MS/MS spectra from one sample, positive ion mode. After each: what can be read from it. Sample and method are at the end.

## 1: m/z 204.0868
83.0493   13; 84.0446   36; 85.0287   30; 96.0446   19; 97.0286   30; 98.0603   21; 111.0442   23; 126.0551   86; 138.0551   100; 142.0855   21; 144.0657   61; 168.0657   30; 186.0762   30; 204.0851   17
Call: Ion formula C8H14NO5+; adduct and structure open. Confidence 1.00. It comes off at 0.7 min.
Annotated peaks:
- 83.0493 C5H7O+
- 84.0446 C4H6NO+
- 85.0287 C4H5O2+
- 96.0446 C5H6NO+
- 97.0286 C5H5O2+
- 98.0603 C5H8NO+
- 111.0442 C6H7O2+ (C2H7NO3 lost)
- 126.0551 C6H8NO2+ (C2H6O3 lost)
- 138.0551 C7H8NO2+ (CH6O3 lost)
- 142.0855 C7H12NO2+ (CH2O3 lost)
- 144.0657 C6H10NO3+ (C2H4O2 lost)
- 168.0657 C8H10NO3+ (2 H2O lost)
- 186.0762 C8H12NO4+ (H2O lost)
- 204.0851 C8H14NO5+ precursor

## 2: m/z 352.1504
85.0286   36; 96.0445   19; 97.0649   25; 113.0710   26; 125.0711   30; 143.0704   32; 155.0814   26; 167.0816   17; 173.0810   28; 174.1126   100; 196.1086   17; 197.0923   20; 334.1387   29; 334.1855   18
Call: Ion formula C16H22N3O6+; adduct and structure open. Confidence 0.91. It comes off at 2.3 min.
Annotated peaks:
- 85.0286 C4H5O2+
- 96.0445 C5H6NO+
- 97.0649 C6H9O+
- 113.0710 C5H9N2O+
- 125.0711 C6H9N2O+
- 143.0704 C7H11O3+
- 155.0814 C7H11N2O2+
- 167.0816 C8H11N2O2+
- 173.0810 C8H13O4+
- 174.1126 C8H16NO3+
- 196.1086 C9H14N3O2+
- 197.0923 C9H13N2O3+

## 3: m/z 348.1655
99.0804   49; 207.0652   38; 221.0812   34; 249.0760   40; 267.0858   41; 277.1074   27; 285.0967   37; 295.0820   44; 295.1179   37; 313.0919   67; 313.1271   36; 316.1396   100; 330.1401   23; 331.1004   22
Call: Ion formula C15H26NO8+; adduct and structure open. Confidence 0.94. It comes off at 2.5 min.
Annotated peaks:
- 99.0804 C6H11O+
- 221.0812 C12H13O4+
- 249.0760 C13H13O5+ (C2H13NO3 lost)
- 267.0858 C13H15O6+ (C2H11NO2 lost)
- 277.1074 C15H17O5+ (H9NO3 lost)
- 285.0967 C13H17O7+ (C2H9NO lost)
- 295.1179 C15H19O6+ (2 H2O + NH3 lost)
- 316.1396 C14H22NO7+ (CH4O lost)

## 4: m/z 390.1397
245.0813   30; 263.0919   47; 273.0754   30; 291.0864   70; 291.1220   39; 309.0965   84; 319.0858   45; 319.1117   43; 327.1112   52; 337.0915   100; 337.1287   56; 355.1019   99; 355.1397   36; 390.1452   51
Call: Likely formula C16H20O10 ([M+NH4]+, ion C16H24NO10+). Confidence 0.97. It comes off at 2.8 min.
Annotated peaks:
- 245.0813 C14H13O4+
- 263.0919 C14H15O5+
- 273.0754 C15H13O5+
- 291.0864 C15H15O6+ (CH9NO4 lost)
- 309.0965 C15H17O7+ (CH7NO3 lost)
- 337.0915 C16H17O8+ (2 H2O + NH3 lost)
- 355.1019 C16H19O9+ (H2O + NH3 lost)

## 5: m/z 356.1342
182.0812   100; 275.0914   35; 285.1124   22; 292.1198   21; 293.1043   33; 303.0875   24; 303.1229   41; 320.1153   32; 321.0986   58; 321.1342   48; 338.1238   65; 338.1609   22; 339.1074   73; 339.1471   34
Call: Ion formula C16H22NO8+; adduct and structure open. Confidence 0.99. It comes off at 3.1 min.
Annotated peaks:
- 182.0812 C9H12NO3+
- 275.0914 C15H15O5+ (CH7NO3 lost)
- 303.0875 C16H15O6+ (2 H2O + NH3 lost)
- 338.1238 C16H20NO7+ (H2O lost)
- 339.1074 C16H19O8+ (NH3 lost)

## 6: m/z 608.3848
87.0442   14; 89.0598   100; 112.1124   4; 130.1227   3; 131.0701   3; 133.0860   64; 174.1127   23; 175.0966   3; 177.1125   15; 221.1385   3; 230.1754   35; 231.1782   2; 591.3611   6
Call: Ion formula C26H58NO14+; adduct and structure open. Likely class: Organooxygen compounds. Confidence 0.99. It comes off at 4.7 min.
Annotated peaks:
- 87.0442 C4H7O2+
- 89.0598 C4H9O2+
- 133.0860 C6H13O3+
- 174.1127 C8H16NO3+
- 177.1125 C8H17O4+
- 230.1754 C12H24NO3+

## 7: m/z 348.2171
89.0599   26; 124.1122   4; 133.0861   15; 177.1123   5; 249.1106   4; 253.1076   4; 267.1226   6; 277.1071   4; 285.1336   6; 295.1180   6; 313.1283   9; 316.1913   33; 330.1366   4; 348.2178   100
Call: Ion formula C20H30NO4+; adduct and structure open. Confidence 0.99. It comes off at 4.9 min.
Annotated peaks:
- 124.1122 C8H14N+
- 316.1913 C19H26NO3+ (CH4O lost)
- 348.2178 C20H30NO4+ precursor

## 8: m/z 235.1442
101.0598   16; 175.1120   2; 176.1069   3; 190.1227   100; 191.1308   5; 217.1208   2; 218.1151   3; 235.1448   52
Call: Likely formula C13H18N2O2 ([M+H]+, ion C13H19N2O2+). Confidence 0.86. It comes off at 5.0 min.
Annotated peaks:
- 101.0598 C5H9O2+
- 190.1227 C12H16NO+ (CH3NO lost)
- 235.1448 C13H19N2O2+ precursor

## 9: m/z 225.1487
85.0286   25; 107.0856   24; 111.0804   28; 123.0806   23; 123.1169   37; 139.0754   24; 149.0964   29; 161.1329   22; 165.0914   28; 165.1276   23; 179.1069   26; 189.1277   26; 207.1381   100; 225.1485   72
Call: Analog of Walleminone (C=C1CC(O)C(O)C(C)C(=O)CC2C1CC2(C)C); mass difference -28.0313, -C2H4. Formula C13H20O3, [M+H]+. The formula is firmer than the structure. It comes off at 6.0 min.
Annotated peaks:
- 85.0286 C4H5O2+
- 107.0856 C8H11+
- 111.0804 C7H11O+
- 123.0806 C8H11O+
- 123.1169 C9H15+
- 139.0754 C8H11O2+ (C5H10O lost)
- 149.0964 C10H13O+ (C3H8O2 lost)
- 161.1329 C12H17+ (CH2O2 + H2O lost)
- 165.0914 C10H13O2+ (C3H8O lost)
- 179.1069 C11H15O2+ (C2H6O lost)
- 189.1277 C13H17O+ (2 H2O lost)
- 207.1381 C13H19O2+ (H2O lost)
- 225.1485 C13H21O3+ precursor

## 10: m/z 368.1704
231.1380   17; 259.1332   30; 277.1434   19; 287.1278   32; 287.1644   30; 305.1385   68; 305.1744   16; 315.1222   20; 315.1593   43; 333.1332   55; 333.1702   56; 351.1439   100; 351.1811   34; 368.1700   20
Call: Likely formula C18H22O7 ([M+NH4]+, ion C18H26NO7+). Confidence 0.95. It comes off at 6.0 min.
Annotated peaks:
- 231.1380 C15H19O2+
- 259.1332 C16H19O3+
- 277.1434 C16H21O4+ (C2H5NO3 lost)
- 287.1278 C17H19O4+ (CH7NO3 lost)
- 305.1385 C17H21O5+ (CH5NO2 lost)
- 315.1222 C18H19O5+ (2 H2O + NH3 lost)
- 333.1332 C18H21O6+ (H2O + NH3 lost)
- 351.1439 C18H23O7+ (NH3 lost)
- 368.1700 C18H26NO7+ precursor

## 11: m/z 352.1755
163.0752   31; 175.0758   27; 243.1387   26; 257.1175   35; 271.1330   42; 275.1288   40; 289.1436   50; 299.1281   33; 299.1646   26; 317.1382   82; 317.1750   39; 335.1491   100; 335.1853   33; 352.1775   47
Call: Ion formula C18H26NO6+; adduct and structure open. Confidence 1.00. It comes off at 6.1 min.
Annotated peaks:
- 163.0752 C10H11O2+
- 175.0758 C11H11O2+
- 243.1387 C16H19O2+
- 257.1175 C16H17O3+ (C2H9NO3 lost)
- 271.1330 C17H19O3+ (CH7NO3 lost)
- 275.1288 C16H19O4+ (C2H7NO2 lost)
- 289.1436 C17H21O4+ (CH5NO2 lost)
- 299.1281 C18H19O4+ (2 H2O + NH3 lost)
- 317.1382 C18H21O5+ (H2O + NH3 lost)
- 335.1491 C18H23O6+ (NH3 lost)
- 352.1775 C18H26NO6+ precursor

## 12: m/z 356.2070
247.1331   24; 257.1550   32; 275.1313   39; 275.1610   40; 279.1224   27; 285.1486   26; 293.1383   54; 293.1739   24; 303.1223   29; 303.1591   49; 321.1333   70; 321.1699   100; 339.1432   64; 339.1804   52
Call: Likely formula C18H26O6 ([M+NH4]+, ion C18H30NO6+). Confidence 0.93. It comes off at 6.3 min.
Annotated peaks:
- 247.1331 C15H19O3+
- 279.1224 C15H19O5+ (C3H11NO lost)
- 285.1486 C18H21O3+ (H9NO3 lost)
- 293.1383 C16H21O5+ (C2H9NO lost)
- 303.1591 C18H23O4+ (2 H2O + NH3 lost)
- 321.1699 C18H25O5+ (H2O + NH3 lost)
- 339.1804 C18H27O6+ (NH3 lost)

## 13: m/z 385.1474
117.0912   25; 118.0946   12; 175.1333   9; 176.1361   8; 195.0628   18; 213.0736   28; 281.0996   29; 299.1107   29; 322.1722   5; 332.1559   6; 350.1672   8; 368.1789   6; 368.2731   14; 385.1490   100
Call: Likely formula C16H26O9 ([M+Na]+, ion C16H26NaO9+). Confidence 0.95. It comes off at 6.3 min.
Annotated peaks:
- 117.0912 C6H13O2+
- 175.1333 C9H19O3+
- 195.0628 C8H12NaO4+
- 213.0736 C8H14NaO5+
- 281.0996 C12H18NaO6+
- 299.1107 C12H20NaO7+ (C4H6O2 lost)
- 385.1490 C16H26NaO9+ precursor
Chance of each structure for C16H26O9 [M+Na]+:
- CC(O)CC(=O)OC(C)CC(=O)OC(C)CC(=O)OC(C)CC(=O)O 46%
- CCC(O)C(=O)OC(CC)C(=O)OC(CC)C(=O)OC(CC)C(=O)O 4%
- not listed 50%

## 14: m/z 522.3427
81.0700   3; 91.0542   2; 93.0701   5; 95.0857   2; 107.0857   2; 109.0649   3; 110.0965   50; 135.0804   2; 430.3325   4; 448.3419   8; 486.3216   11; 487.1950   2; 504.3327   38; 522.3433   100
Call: Ion formula C29H48NO7+; adduct and structure open. Confidence 1.00. It comes off at 6.5 min.
Annotated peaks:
- 81.0700 C6H9+
- 93.0701 C7H9+
- 95.0857 C7H11+
- 107.0857 C8H11+
- 109.0649 C7H9O+
- 110.0965 C7H12N+
- 135.0804 C9H11O+
- 430.3325 C27H44NO3+ (C2H4O4 lost)
- 448.3419 C27H46NO4+ (C2H2O3 lost)
- 486.3216 C29H44NO5+ (2 H2O lost)
- 504.3327 C29H46NO6+ (H2O lost)
- 522.3433 C29H48NO7+ precursor

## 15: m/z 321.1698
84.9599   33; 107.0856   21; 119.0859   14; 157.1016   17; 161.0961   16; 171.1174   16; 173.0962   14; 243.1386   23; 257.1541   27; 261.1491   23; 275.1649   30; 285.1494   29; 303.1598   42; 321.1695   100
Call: Ion formula C18H25O5+; adduct and structure open. Confidence 0.99. It comes off at 6.7 min.
Annotated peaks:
- 107.0856 C8H11+
- 119.0859 C9H11+
- 157.1016 C12H13+
- 161.0961 C11H13O+
- 171.1174 C13H15+
- 173.0962 C12H13O+
- 243.1386 C16H19O2+ (C2H6O3 lost)
- 257.1541 C17H21O2+ (CH2O2 + H2O lost)
- 261.1491 C16H21O3+ (C2H4O2 lost)
- 275.1649 C17H23O3+ (CH2O2 lost)
- 285.1494 C18H21O3+ (2 H2O lost)
- 303.1598 C18H23O4+ (H2O lost)
- 321.1695 C18H25O5+ precursor

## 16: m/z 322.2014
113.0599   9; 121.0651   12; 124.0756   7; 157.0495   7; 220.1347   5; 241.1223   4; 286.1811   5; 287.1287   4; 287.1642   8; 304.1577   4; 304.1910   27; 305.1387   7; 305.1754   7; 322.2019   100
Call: Ion formula C18H28NO4+; adduct and structure open. Confidence 1.00. It comes off at 7.1 min.
Annotated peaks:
- 113.0599 C6H9O2+
- 121.0651 C8H9O+
- 124.0756 C7H10NO+
- 157.0495 C7H9O4+
- 241.1223 C16H17O2+ (C2H11NO2 lost)
- 286.1811 C18H24NO2+ (2 H2O lost)
- 287.1642 C18H23O3+ (H2O + NH3 lost)
- 304.1910 C18H26NO3+ (H2O lost)
- 305.1754 C18H25O4+ (NH3 lost)
- 322.2019 C18H28NO4+ precursor

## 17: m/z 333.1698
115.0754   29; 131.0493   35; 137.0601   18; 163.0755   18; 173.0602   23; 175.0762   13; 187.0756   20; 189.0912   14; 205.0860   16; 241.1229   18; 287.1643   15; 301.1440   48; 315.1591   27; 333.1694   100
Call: Ion formula C19H25O5+; adduct and structure open. Confidence 1.00. It comes off at 7.3 min.
Annotated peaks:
- 115.0754 C6H11O2+
- 131.0493 C9H7O+
- 137.0601 C8H9O2+
- 163.0755 C10H11O2+
- 173.0602 C11H9O2+
- 175.0762 C11H11O2+
- 187.0756 C12H11O2+
- 189.0912 C12H13O2+
- 205.0860 C12H13O3+
- 241.1229 C16H17O2+ (C3H8O3 lost)
- 287.1643 C18H23O3+ (CH2O2 lost)
- 301.1440 C18H21O4+ (CH4O lost)
- 315.1591 C19H23O4+ (H2O lost)
- 333.1694 C19H25O5+ precursor

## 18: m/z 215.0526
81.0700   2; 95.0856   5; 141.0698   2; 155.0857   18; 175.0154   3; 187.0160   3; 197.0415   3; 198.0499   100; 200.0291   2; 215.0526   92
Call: Tentative composition C13H11OS+. Confidence 0.75. It comes off at 7.3 min.
Annotated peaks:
- 155.0857 C12H11+ (COS lost)
- 198.0499 C13H10S+•
- 215.0526 C13H11OS+ precursor
Chance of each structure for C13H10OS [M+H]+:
- 9H-thioxanthene 10-oxide, O=S1c2ccccc2Cc2ccccc21 22%
- 1-methyldibenzothiophene 5-oxide, Cc1cccc2c1-c1ccccc1S2=O 4%
- not listed 74%

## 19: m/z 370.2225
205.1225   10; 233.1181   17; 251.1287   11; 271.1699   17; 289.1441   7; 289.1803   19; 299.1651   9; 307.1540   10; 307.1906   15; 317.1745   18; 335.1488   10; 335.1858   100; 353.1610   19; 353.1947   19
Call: Likely formula C19H28O6 ([M+NH4]+, ion C19H32NO6+). Confidence 0.91. It comes off at 7.6 min.
Annotated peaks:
- 205.1225 C13H17O2+
- 251.1287 C14H19O4+
- 271.1699 C18H23O2+ (CH9NO4 lost)
- 289.1441 C17H21O4+ (C2H11NO2 lost)
- 289.1803 C18H25O3+ (CH7NO3 lost)
- 299.1651 C19H23O3+ (H9NO3 lost)
- 307.1540 C17H23O5+ (C2H9NO lost)
- 307.1906 C18H27O4+ (CH5NO2 lost)
- 317.1745 C19H25O4+ (2 H2O + NH3 lost)
- 335.1858 C19H27O5+ (H2O + NH3 lost)

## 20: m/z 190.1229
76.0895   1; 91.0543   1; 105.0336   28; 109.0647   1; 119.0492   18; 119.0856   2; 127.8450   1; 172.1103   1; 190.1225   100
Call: Ion formula C12H16NO+; adduct and structure open. Confidence 1.00. It comes off at 8.0 min.
Annotated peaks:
- 91.0543 C7H7+ (C5H9NO lost)
- 105.0336 C7H5O+ (C5H11N lost)
- 109.0647 C7H9O+ (C5H7N lost)
- 119.0492 C8H7O+ (C4H9N lost)
- 119.0856 C9H11+ (C3H5NO lost)
- 190.1225 C12H16NO+ precursor

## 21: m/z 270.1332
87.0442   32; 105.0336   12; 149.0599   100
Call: Likely formula C13H16O5 ([M+NH4]+, ion C13H20NO5+). Confidence 0.99. It comes off at 8.0 min.
Annotated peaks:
- 87.0442 C4H7O2+
- 105.0336 C7H5O+
- 149.0599 C9H9O2+

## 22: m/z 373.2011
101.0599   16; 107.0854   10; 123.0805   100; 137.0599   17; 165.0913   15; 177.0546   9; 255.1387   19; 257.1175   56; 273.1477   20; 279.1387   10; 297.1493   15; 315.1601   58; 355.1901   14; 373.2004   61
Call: Ion formula C22H29O5+; adduct and structure open. Confidence 1.00. It comes off at 8.5 min.
Annotated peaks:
- 101.0599 C5H9O2+
- 107.0854 C8H11+
- 123.0805 C8H11O+
- 137.0599 C8H9O2+
- 165.0913 C10H13O2+
- 177.0546 C10H9O3+
- 255.1387 C17H19O2+
- 257.1175 C16H17O3+
- 279.1387 C19H19O2+ (C3H10O3 lost)
- 297.1493 C19H21O3+ (C3H8O2 lost)
- 315.1601 C19H23O4+ (C3H6O lost)
- 355.1901 C22H27O4+ (H2O lost)
- 373.2004 C22H29O5+ precursor

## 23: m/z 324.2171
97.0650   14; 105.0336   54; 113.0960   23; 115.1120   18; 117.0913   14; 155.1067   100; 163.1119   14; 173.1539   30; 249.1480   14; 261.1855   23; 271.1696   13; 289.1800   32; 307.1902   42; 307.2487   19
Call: Ion formula C18H30NO4+; adduct and structure open. Confidence 0.98. It comes off at 9.3 min.
Annotated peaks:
- 97.0650 C6H9O+
- 105.0336 C7H5O+
- 113.0960 C7H13O+
- 115.1120 C7H15O+
- 117.0913 C6H13O2+
- 155.1067 C9H15O2+
- 163.1119 C11H15O+
- 173.1539 C10H21O2+
- 249.1480 C15H21O3+ (C3H9NO lost)
- 261.1855 C17H25O2+ (CH5NO2 lost)
- 271.1696 C18H23O2+ (2 H2O + NH3 lost)
- 289.1800 C18H25O3+ (H2O + NH3 lost)
- 307.1902 C18H27O4+ (NH3 lost)

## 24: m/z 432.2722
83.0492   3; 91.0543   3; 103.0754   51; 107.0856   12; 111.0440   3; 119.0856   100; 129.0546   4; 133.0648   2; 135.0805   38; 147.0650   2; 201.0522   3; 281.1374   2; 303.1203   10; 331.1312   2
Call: Ion formula C23H39NNaO5+; adduct and structure open. This ion alone may not settle the call. Confidence 0.92. It comes off at 9.7 min.
Annotated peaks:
- 103.0754 C5H11O2+
- 107.0856 C8H11+
- 119.0856 C9H11+
- 135.0805 C9H11O+
- 303.1203 C15H20NaO5+

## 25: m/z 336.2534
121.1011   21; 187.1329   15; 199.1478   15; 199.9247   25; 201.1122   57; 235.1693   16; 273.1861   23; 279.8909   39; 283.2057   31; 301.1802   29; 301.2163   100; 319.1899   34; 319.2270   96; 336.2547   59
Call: Likely formula C20H30O3 ([M+NH4]+, ion C20H34NO3+). Confidence 0.97. It comes off at 9.8 min.
Annotated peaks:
- 121.1011 C9H13+
- 187.1329 C10H19O3+
- 235.1693 C15H23O2+
- 273.1861 C18H25O2+ (C2H9NO lost)
- 283.2057 C20H27O+ (2 H2O + NH3 lost)
- 301.2163 C20H29O2+ (H2O + NH3 lost)
- 319.2270 C20H31O3+ (NH3 lost)
- 336.2547 C20H34NO3+ precursor

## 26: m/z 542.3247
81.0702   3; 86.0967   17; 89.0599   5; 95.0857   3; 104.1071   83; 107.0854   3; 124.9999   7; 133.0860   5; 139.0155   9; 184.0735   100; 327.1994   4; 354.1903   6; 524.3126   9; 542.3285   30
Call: LPC 20:5, C28H48NO7P, [M+H]+; lysophosphatidylcholine by its class-specific fragments. It comes off at 9.8 min.
Annotated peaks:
- 86.0967 C5H12N+
- 104.1071 C5H14NO+
- 124.9999 C2H6O4P+
- 139.0155 C3H8O4P+
- 184.0735 C5H15NO4P+
- 524.3126 C28H47NO6P+ (H2O lost)
- 542.3285 C28H49NO7P+ precursor

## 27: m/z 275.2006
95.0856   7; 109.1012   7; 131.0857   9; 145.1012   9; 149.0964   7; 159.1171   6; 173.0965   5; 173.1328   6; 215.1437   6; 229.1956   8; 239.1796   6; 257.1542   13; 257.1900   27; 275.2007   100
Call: Ion formula C18H27O2+; adduct and structure open. Confidence 1.00. It comes off at 10.0 min.
Annotated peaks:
- 95.0856 C7H11+
- 109.1012 C8H13+
- 131.0857 C10H11+
- 145.1012 C11H13+
- 149.0964 C10H13O+
- 159.1171 C12H15+
- 173.0965 C12H13O+
- 173.1328 C13H17+
- 215.1437 C15H19O+ (C3H8O lost)
- 229.1956 C17H25+ (CH2O2 lost)
- 239.1796 C18H23+ (2 H2O lost)
- 257.1900 C18H25O+ (H2O lost)
- 275.2007 C18H27O2+ precursor

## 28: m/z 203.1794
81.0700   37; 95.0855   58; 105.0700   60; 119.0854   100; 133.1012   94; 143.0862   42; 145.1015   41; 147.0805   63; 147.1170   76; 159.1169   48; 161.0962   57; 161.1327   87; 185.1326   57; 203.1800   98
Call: Ion formula C15H23+; adduct and structure open. Confidence 1.00. It comes off at 10.0 min.
Annotated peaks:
- 81.0700 C6H9+
- 95.0855 C7H11+
- 105.0700 C8H9+ (C7H14 lost)
- 119.0854 C9H11+ (C6H12 lost)
- 133.1012 C10H13+ (C5H10 lost)
- 145.1015 C11H13+ (C4H10 lost)
- 147.1170 C11H15+ (C4H8 lost)
- 159.1169 C12H15+ (C3H8 lost)
- 161.1327 C12H17+ (C3H6 lost)
- 203.1800 C15H23+ precursor

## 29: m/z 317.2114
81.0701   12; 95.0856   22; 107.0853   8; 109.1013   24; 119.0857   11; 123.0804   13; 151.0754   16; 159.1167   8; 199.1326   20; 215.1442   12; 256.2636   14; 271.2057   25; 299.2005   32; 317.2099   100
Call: Ion formula C20H29O3+; adduct and structure open. Confidence 0.99. It comes off at 10.1 min.
Annotated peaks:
- 81.0701 C6H9+
- 95.0856 C7H11+
- 107.0853 C8H11+
- 109.1013 C8H13+
- 119.0857 C9H11+
- 123.0804 C8H11O+
- 151.0754 C9H11O2+
- 159.1167 C12H15+
- 199.1326 C11H19O3+
- 215.1442 C15H19O+
- 271.2057 C19H27O+ (CH2O2 lost)
- 299.2005 C20H27O2+ (H2O lost)
- 317.2099 C20H29O3+ precursor

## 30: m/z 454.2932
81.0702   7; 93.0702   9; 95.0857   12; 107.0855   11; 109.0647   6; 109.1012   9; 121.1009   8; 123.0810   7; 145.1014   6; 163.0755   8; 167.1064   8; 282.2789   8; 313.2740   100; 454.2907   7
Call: lysophosphatidylethanolamine; LPE 16:0; C21H44NO7P; [M+H]+. Branching and the place of the chain on the backbone are not determined. It comes off at 10.3 min.
Annotated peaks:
- 81.0702 C6H9+
- 93.0702 C7H9+
- 95.0857 C7H11+
- 107.0855 C8H11+
- 109.0647 C7H9O+
- 109.1012 C8H13+
- 121.1009 C9H13+
- 123.0810 C8H11O+
- 145.1014 C11H13+
- 163.0755 C10H11O2+
- 167.1064 C10H15O2+
- 282.2789 C18H36NO+
- 313.2740 C19H37O3+
- 454.2907 C21H45NO7P+ precursor

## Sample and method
Source given for the study: environmental samples
Instrument: Q Exactive
Study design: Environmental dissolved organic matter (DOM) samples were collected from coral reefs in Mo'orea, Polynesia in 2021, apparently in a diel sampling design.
Setting: coral reef
Material: reef water dissolved organic matter
Title: Moorea2021 Diel PearlJam Recharge
